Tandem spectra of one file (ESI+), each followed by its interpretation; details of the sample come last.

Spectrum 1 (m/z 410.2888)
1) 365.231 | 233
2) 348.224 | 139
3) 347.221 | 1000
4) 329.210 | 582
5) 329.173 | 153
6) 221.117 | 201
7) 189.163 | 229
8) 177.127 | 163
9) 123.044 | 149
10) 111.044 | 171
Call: C23H40NO5+; most likely C23H36O5 as [M+NH4]+. No structure assigned. Likely class: Prenol lipids. Confidence 0.93. tR 3.9 min.
Assigned peaks: 365.231 = C21H33O5+; 347.221 = C21H31O4+; 329.210 = C21H29O3+; 221.117 = C13H17O3+; 189.163 = C14H21+; 177.127 = C12H17O+; 123.044 = C7H7O2+; 111.044 = C6H7O2+

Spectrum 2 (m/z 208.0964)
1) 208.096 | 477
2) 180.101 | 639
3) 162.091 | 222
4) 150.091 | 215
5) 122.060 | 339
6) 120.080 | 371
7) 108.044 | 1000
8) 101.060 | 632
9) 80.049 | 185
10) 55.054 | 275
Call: Ion formula C11H14NO3+; adduct and structure open. Confidence 0.99. tR 3.9 min.
Assigned peaks: 208.096 = C11H14NO3+ precursor; 180.101 = C10H14NO2+; 162.091 = C10H12NO+; 150.091 = C9H12NO+; 122.060 = C7H8NO+; 120.080 = C8H10N+; 108.044 = C6H6NO+; 101.060 = C5H9O2+; 80.049 = C5H6N+; 55.054 = C4H7+
Possible structures (probability): 5-[2-formyl-5-(hydroxymethyl)pyrrol-1-yl]pentanoic acid, O=Cc1ccc(CO)n1CCCCC(=O)O as [M+H-H2O]+ (in silico), p=6%; CC(C)C1C(=O)OCc2ccc(C=O)n21 as [M+H]+, p=6%; CC(CC(=O)O)Cn1c(C=O)ccc1CO as [M+H-H2O]+ (in silico), p=3%; none of these, p=85%

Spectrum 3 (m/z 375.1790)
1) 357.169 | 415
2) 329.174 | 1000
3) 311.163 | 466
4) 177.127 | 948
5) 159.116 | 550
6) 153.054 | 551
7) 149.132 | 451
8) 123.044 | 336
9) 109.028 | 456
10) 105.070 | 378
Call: Ion formula C21H27O6+; adduct and structure open. Confidence 1.00. tR 3.9 min.
Assigned peaks: 357.169 = C21H25O5+; 329.174 = C20H25O4+; 311.163 = C20H23O3+; 177.127 = C12H17O+; 159.116 = C12H15+; 153.054 = C8H9O3+; 149.132 = C11H17+; 123.044 = C7H7O2+; 109.028 = C6H5O2+; 105.070 = C8H9+

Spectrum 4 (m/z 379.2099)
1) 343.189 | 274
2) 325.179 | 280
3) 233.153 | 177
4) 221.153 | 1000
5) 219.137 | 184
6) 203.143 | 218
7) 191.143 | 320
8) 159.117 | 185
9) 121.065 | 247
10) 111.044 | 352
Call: C21H31O6+; most likely C21H30O6 as [M+H]+. No structure assigned. Confidence 0.82. tR 3.9 min.
Assigned peaks: 343.189 = C21H27O4+; 325.179 = C21H25O3+; 233.153 = C15H21O2+; 221.153 = C14H21O2+; 219.137 = C14H19O2+; 203.143 = C14H19O+; 191.143 = C13H19O+; 159.117 = C12H15+; 121.065 = C8H9O+; 111.044 = C6H7O2+

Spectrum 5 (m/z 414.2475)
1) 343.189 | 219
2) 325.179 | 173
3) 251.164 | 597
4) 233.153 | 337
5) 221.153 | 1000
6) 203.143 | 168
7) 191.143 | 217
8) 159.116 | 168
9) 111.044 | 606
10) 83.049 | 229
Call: C21H36NO7+; most likely C21H32O7 as [M+NH4]+. No structure assigned. Confidence 0.99. tR 3.9 min.
Assigned peaks: 343.189 = C21H27O4+; 325.179 = C21H25O3+; 251.164 = C15H23O3+; 233.153 = C15H21O2+; 221.153 = C14H21O2+; 203.143 = C14H19O+; 191.143 = C13H19O+; 159.116 = C12H15+; 111.044 = C6H7O2+; 83.049 = C5H7O+

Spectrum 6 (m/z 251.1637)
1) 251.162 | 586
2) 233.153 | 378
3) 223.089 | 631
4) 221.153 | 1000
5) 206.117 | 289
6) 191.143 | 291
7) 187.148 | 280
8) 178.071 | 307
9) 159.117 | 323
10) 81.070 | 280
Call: Ion formula C15H23O3+; adduct and structure open. Confidence 1.00. tR 3.9 min.
Assigned peaks: 251.162 = C15H23O3+ precursor; 233.153 = C15H21O2+; 221.153 = C14H21O2+; 191.143 = C13H19O+; 187.148 = C14H19+; 159.117 = C12H15+; 81.070 = C6H9+

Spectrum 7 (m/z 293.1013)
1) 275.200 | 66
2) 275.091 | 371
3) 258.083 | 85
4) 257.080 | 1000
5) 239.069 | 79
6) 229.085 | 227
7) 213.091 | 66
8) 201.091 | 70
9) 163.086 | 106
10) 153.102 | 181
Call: C15H16O6, [M+H]+: Altenuene or an isomer (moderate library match). COc1cc(O)c2c(c1)C1=CC(O)C(O)CC1(C)OC2=O. (Organoheterocyclic compounds > Benzopyrans). tR 3.9 min.
Assigned peaks: 275.091 = C15H15O5+; 257.080 = C15H13O4+; 239.069 = C15H11O3+; 229.085 = C14H13O3+; 213.091 = C14H13O2+; 201.091 = C13H13O2+

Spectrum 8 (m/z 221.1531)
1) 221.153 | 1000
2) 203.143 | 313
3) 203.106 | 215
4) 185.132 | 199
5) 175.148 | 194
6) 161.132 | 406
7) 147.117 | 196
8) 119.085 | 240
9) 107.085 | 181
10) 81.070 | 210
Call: Ion formula C14H21O2+; adduct and structure open. Confidence 1.00. tR 3.9 min.
Assigned peaks: 221.153 = C14H21O2+ precursor; 203.143 = C14H19O+; 185.132 = C14H17+; 175.148 = C13H19+; 161.132 = C12H17+; 147.117 = C11H15+; 119.085 = C9H11+; 107.085 = C8H11+; 81.070 = C6H9+

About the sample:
Organism or sample type: Alternaria
MS platform: Q Exactive
Preparation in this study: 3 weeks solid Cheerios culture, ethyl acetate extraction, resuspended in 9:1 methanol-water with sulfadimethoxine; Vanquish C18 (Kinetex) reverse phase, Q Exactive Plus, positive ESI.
Material: fungal culture extract
Time: 3 weeks
Method: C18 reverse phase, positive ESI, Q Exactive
Extract: ethyl acetate
Project: Chemical and Genetic Fungal Diversity
MassIVE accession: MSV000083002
